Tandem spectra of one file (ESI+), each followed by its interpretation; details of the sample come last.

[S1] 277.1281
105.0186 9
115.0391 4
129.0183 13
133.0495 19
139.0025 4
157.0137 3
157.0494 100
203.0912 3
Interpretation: [M+H]+ of Triethyl citrate (C12H20O7); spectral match. CCOC(=O)CC(O)(CC(=O)OCC)C(=O)OCC. (Carboxylic acids and derivatives). Elutes at 418 s.
Peak assignments: m/z 105.0186 C3H5O4+; m/z 115.0391 C5H7O3+; m/z 129.0183 C5H5O4+; m/z 133.0495 C5H9O4+; m/z 157.0494 C7H9O4+; m/z 203.0912 C9H15O5+ (C3H6O2 lost)

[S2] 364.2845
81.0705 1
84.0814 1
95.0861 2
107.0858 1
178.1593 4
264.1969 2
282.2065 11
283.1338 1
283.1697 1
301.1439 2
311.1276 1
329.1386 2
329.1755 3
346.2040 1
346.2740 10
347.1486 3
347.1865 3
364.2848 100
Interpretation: Ion formula C22H38NO3+; adduct and structure open. (p = 0.99). Elutes at 420 s.
Peak assignments: m/z 81.0705 C6H9+; m/z 84.0814 C5H10N+; m/z 95.0861 C7H11+; m/z 107.0858 C8H11+; m/z 178.1593 C12H20N+; m/z 264.1969 C16H26NO2+; m/z 282.2065 C16H28NO3+ (C6H10 lost); m/z 346.2740 C22H36NO2+ (H2O lost); m/z 364.2848 precursor

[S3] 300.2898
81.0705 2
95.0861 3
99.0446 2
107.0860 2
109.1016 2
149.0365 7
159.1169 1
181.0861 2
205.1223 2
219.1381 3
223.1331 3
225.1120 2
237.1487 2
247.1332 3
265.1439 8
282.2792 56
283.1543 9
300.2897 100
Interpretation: Ion formula C18H38NO2+; adduct and structure open. (p = 1.00). Elutes at 421 s.
Peak assignments: m/z 95.0861 C7H11+; m/z 282.2792 C18H36NO+ (H2O lost); m/z 300.2897 precursor

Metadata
Source given for the study: environmental samples
MS platform: Q Exactive
Preparation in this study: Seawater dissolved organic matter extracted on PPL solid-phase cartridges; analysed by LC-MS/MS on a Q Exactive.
Extract: PPL solid phase extraction
Setting: coastal survey (SMART)
Material: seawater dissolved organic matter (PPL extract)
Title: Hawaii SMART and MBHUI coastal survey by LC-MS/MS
